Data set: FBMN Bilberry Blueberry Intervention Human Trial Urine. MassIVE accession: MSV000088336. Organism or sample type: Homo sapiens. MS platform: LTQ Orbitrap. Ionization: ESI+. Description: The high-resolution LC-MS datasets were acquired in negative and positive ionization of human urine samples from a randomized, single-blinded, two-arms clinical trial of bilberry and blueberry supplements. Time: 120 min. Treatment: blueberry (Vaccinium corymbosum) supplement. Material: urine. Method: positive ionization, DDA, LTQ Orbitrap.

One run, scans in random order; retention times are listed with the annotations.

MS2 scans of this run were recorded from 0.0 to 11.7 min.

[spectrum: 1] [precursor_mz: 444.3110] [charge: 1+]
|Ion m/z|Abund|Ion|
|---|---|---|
|150.1275|76|C10H16N+|
|195.1250|67||
|195.1535|63||
|195.2100|104|C14H27+|
|204.1739|69|C14H22N+|
|206.1914|53||
|262.7404|74||
|340.8412|58||
|340.9464|248||
|341.0580|72||
|343.1682|86||
|353.2204|59||
|356.2592|356||
|370.2748|590||
|371.2819|771|C24H37NO2+•|
|372.2899|1000|C24H38NO2+ loss of C3H4O2|
|382.3119|111||
|426.3015|145||
$$$$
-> Ion formula C27H42NO4+; adduct and structure open. Observed at 7.1 min.

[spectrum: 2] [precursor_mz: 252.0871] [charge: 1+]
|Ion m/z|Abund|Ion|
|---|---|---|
|94.8728|51||
|105.0334|90|C7H5O+|
|120.0731|66||
|134.0440|41|C4H8NO4+|
|177.0547|1000|C10H9O3+ loss of C2H5NO2|
|195.0185|42||
|195.0550|52||
|195.0975|85||
|234.0760|163|C12H12NO4+ loss of H2O|
$$$$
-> C12H14NO5+; most likely C12H13NO5 as [M+H]+. No structure assigned. Likely class: Carboxylic acids and derivatives. Observed at 5.2 min.
Chance of each structure for C12H13NO5 [M+H]+: 2-(phenylcarbonylamino)pentanedioic acid, O=C(O)CCC(NC(=O)c1ccccc1)C(=O)O 0.30; none of these 0.70

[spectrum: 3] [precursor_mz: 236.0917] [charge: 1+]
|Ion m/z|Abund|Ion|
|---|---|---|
|84.0442|353|C4H6NO+|
|94.8819|72||
|107.0489|120|C7H7O+|
|114.0548|316|C5H8NO2+|
|124.0392|156|C6H6NO2+|
|142.0498|1000|C6H8NO3+ loss of C6H6O|
|190.0860|176|C11H12NO2+ loss of CH2O2|
|195.0333|79||
|195.0691|84||
|195.1886|92||
|218.0813|486|C12H12NO3+ loss of H2O|
$$$$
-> C12H14NO4+; most likely C12H13NO4 as [M+H]+. No structure assigned. Observed at 5.4 min.

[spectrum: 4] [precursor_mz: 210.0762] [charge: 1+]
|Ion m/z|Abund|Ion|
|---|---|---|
|135.0439|1000|C8H7O2+ loss of C2H5NO2|
|195.1318|61||
|195.1699|56||
|195.2124|61||
|195.2524|53||
$$$$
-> Ion formula C10H12NO4+; adduct and structure open. Observed at 5.9 min.

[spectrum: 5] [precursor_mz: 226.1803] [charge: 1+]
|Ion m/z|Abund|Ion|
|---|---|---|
|120.0685|87||
|180.1744|143|C12H22N+ loss of CH2O2|
|195.0952|82||
|195.1110|92||
|195.1445|107||
|195.1870|107||
|208.1699|1000|C13H22NO+ loss of H2O|
|226.1800|256|C13H24NO2+ precursor|
$$$$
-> Ion formula C13H24NO2+; adduct and structure open. Observed at 8.4 min.

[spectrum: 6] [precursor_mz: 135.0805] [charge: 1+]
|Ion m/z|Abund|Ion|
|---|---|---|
|55.0176|80|C3H3O+ loss of C6H8|
|70.9215|116||
|79.0541|802|C6H7+ loss of C3H4O|
|91.0539|96|C7H7+ loss of C2H4O|
|93.0697|423|C7H9+ loss of C2H2O|
|107.0489|111|C7H7O+ loss of C2H4|
|107.0854|1000|C8H11+ loss of CO|
|117.0698|626|C9H9+ loss of H2O|
|120.0700|97||
$$$$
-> Ion formula C9H11O+; adduct and structure open. Observed at 6.2 min.
Chance of each structure for C9H12O2 [M+H-H2O]+: 3a-hydroxy-5,6,7,7a-tetrahydro-4H-inden-1-one, O=C1C=CC2(O)CCCCC12 0.05; 7-hydroxy-3a,4,5,6,7,7a-hexahydroinden-1-one, O=C1C=CC2CCCC(O)C12 0.03; 3-(cyclohexen-1-yl)prop-2-enoic acid, O=C(O)C=CC1=CCCCC1 0.03; none of these 0.89

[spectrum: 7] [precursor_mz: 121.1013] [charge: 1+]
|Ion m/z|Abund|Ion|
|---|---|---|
|79.0540|121|C6H7+ loss of C3H6|
|93.0697|1000|C7H9+ loss of C2H4|
|105.0698|162|C8H9+ loss of CH4|
$$$$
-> Ion formula C9H13+; adduct and structure open. Observed at 5.9 min.

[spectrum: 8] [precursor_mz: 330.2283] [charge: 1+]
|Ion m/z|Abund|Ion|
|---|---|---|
|109.1012|130|C8H13+|
|123.1168|166|C9H15+|
|133.1014|82|C10H13+|
|151.1119|448|C10H15O+|
|169.1224|142|C10H17O2+|
|171.0652|68|C8H11O4+|
|195.1564|44||
|253.1438|1000|C14H21O4+ loss of C3H11NO|
|270.1938|46||
|312.2191|42||
$$$$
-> Ion formula C17H32NO5+; adduct and structure open. Likely class: Fatty Acyls. Observed at 5.5 min.

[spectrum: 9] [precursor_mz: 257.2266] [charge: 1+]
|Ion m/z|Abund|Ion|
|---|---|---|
|95.0853|72|C7H11+|
|105.0699|99|C8H9+|
|107.0853|109|C8H11+|
|119.0855|81|C9H11+|
|121.1012|215|C9H13+|
|133.1013|128|C10H13+|
|135.1168|517|C10H15+|
|147.1169|824|C11H15+|
|149.1326|444|C11H17+|
|161.1326|944|C12H17+ loss of C7H12|
|163.1478|103|C12H19+ loss of C7H10|
|173.1328|112|C13H17+ loss of C6H12|
|175.1482|1000|C13H19+ loss of C6H10|
|187.1485|207|C14H19+ loss of C5H10|
|189.1637|137|C14H21+ loss of C5H8|
|195.1289|83||
|201.1641|360|C15H21+ loss of C4H8|
|215.1796|73|C16H23+ loss of C3H6|
$$$$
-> Ion formula C19H29+; adduct and structure open. Observed at 8.5 min.
Chance of each structure: Androstane-3,17-diol, CC12CCC3C(CCC4CC(O)CCC43C)C1CCC2O as [M+H-2H2O]+ 0.16; CC12CCCC1C1CC=C3CC(O)CCC3(C)C1CC2 as [M+H-H2O]+ 0.09; CC12CCCC=C1CCC1C2CCC2(C)C(O)CCC12 as [M+H-H2O]+ 0.09; none of these 0.66

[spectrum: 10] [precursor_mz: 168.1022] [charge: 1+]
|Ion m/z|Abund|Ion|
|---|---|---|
|94.8866|44||
|108.0807|1000|C7H10N+ loss of C2H4O2|
|120.0911|54||
|150.0915|153|C9H12NO+ loss of H2O|
$$$$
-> Ion formula C9H14NO2+; adduct and structure open. Observed at 6.7 min.
Chance of each structure for C9H13NO2 [M+H]+: 3-(2,4-dimethyl-1H-pyrrol-3-yl)propanoic acid, Cc1c[nH]c(C)c1CCC(=O)O 0.37; none of these 0.63

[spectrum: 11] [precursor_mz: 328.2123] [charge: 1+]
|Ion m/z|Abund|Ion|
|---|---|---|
|94.8780|104||
|107.0854|489|C8H11+|
|120.0799|172|C8H10N+|
|121.1012|334|C9H13+|
|125.0962|370|C8H13O+|
|131.0856|218|C10H11+|
|149.0962|917|C10H13O+|
|167.1067|1000|C10H15O2+|
|185.1171|97|C10H17O3+|
|195.2289|114||
|195.2434|142||
|213.0762|355|C10H13O5+|
|215.1068|177|C14H15O2+|
|251.1280|942|C14H19O4+ loss of C3H11NO|
|262.7410|108||
|269.1383|479|C14H21O5+ loss of C3H9N|
|270.1779|179||
|322.8761|102||
$$$$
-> Ion formula C17H30NO5+; adduct and structure open. Observed at 6.3 min.

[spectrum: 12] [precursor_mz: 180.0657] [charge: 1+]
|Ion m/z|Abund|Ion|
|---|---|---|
|70.9213|97||
|105.0334|1000|C7H5O+ benzoyl|
|120.0772|84||
|162.0552|346|C9H8NO2+ loss of H2O|
$$$$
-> Hippuric acid, O=C(O)CNC(=O)c1ccccc1; C9H9NO3, [M+H]+. No standard was run. Likely class: Benzene and substituted derivatives. Observed at 6.0 min.
Chance of each structure for C9H9NO3 [M+H]+: Hippuric acid, O=C(O)CNC(=O)c1ccccc1 0.91; none of these 0.09

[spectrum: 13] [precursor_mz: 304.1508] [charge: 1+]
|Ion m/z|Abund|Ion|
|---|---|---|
|120.0843|47||
|132.1018|99|C6H14NO2+|
|145.0607|50|C5H9N2O3+|
|173.0558|147|C6H9N2O4+|
|195.1016|50|C11H15O3+|
|195.1904|48||
|240.1344|294|C11H18N3O3+ loss of CH2O2 + H2O|
|258.1457|148||
|268.1293|330|C12H18N3O4+ loss of 2 H2O|
|270.1880|59||
|286.1399|1000|C12H20N3O5+ loss of H2O|
$$$$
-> C12H22N3O6+; most likely C12H21N3O6 as [M+H]+. No structure assigned. Observed at 3.7 min.

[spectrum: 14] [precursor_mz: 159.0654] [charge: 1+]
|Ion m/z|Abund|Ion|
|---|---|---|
|71.0489|88|C4H7O+ loss of C3H4O3|
|99.0439|92|C5H7O2+ loss of C2H4O2|
|113.0595|890|C6H9O2+ loss of CH2O2|
|123.0439|60|C7H7O2+ loss of 2 H2O|
|128.9505|54||
|141.0545|1000|C7H9O3+ loss of H2O|
$$$$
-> C7H11O4+; most likely C7H10O4 as [M+H]+. No structure assigned. Observed at 3.9 min.

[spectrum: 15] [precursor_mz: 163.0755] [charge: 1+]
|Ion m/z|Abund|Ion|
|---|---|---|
|107.0492|107|C7H7O+ loss of C3H4O|
|107.0855|226|C8H11+ loss of C2O2|
|117.0696|161|C9H9+ loss of CH2O2|
|135.0804|1000|C9H11O+ loss of CO|
|145.0647|236|C10H9O+ loss of H2O|
|145.1016|92||
$$$$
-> Ion formula C10H11O2+; adduct and structure open. Observed at 5.8 min.

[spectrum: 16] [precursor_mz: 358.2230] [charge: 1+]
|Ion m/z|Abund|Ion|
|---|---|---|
|94.8813|149||
|119.0854|196|C9H11+|
|120.0843|176||
|133.1013|726|C10H13+|
|135.1170|154|C10H15+|
|151.1117|606|C10H15O+|
|161.0958|490|C11H13O+|
|179.1068|1000|C11H15O2+|
|195.1686|128||
|195.2428|177||
|197.1174|252|C11H17O3+|
|253.1441|539||
|270.1884|157||
|281.1387|989|C15H21O5+ loss of C3H11NO|
|299.1496|433||
|340.9607|485||
|343.1739|181||
|352.8997|161||
$$$$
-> Ion formula C18H32NO6+; adduct and structure open. Observed at 6.1 min.

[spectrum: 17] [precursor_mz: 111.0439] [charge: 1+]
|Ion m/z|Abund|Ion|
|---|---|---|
|55.0540|49|C4H7+ loss of C2O2|
|69.0333|554|C4H5O+ loss of C2H2O|
|83.0490|1000|C5H7O+ loss of CO|
$$$$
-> Ion formula C6H7O2+; adduct and structure open. Observed at 4.0 min.

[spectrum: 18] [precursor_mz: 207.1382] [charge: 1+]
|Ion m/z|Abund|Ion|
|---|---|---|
|119.0857|70|C9H11+ loss of C4H8O2|
|121.1010|81|C9H13+ loss of C4H6O2|
|123.0803|192|C8H11O+ loss of C5H8O|
|137.0965|64|C9H13O+ loss of C4H6O|
|147.1166|161|C11H15+ loss of C2H4O2|
|149.0962|584|C10H13O+ loss of C3H6O|
|151.0760|76|C9H11O2+ loss of C4H8|
|151.1481|100|C11H19+ loss of C2O2|
|161.1326|391|C12H17+ loss of CH2O2|
|165.0915|58|C10H13O2+ loss of C3H6|
|165.1275|233|C11H17O+ loss of C2H2O|
|171.1180|69||
|179.1435|177|C12H19O+ loss of CO|
|189.1275|1000|C13H17O+ loss of H2O|
|195.0879|49||
|195.1137|65||
|195.1373|57||
|195.2251|58||
$$$$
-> Ion formula C13H19O2+; adduct and structure open. Observed at 5.0 min.

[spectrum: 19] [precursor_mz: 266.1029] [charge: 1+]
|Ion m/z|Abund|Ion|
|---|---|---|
|70.9212|109||
|94.8720|87||
|120.0726|98||
|120.0812|134|C8H10N+|
|166.0861|216|C9H12NO2+|
|168.1542|111||
|195.1687|187||
|195.1825|87||
|220.0966|580|C12H14NO3+ loss of CH2O2|
|248.0917|1000|C13H14NO4+ loss of H2O|
|262.7442|152||
$$$$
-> C13H16NO5+; most likely C13H15NO5 as [M+H]+. No structure assigned. Likely class: Carboxylic acids and derivatives. Observed at 5.8 min.
Chance of each structure for C13H15NO5 [M+H]+: N-succinyl-phenylalanine, O=C(O)CCC(=O)NC(Cc1ccccc1)C(=O)O 0.45; none of these 0.55

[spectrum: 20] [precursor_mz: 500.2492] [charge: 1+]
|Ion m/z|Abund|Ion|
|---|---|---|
|191.1067|64|C12H15O2+|
|195.1274|61||
|195.1896|43||
|262.7351|44||
|270.1664|50||
|289.1803|846||
|307.1907|1000|C18H27O4+|
|341.0292|140||
|343.1626|49||
|352.8681|52||
|467.0831|88||
|480.2935|45||
|483.2177|47||
$$$$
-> C24H38NO10+; most likely C24H34O10 as [M+NH4]+. No structure assigned. Observed at 8.2 min.
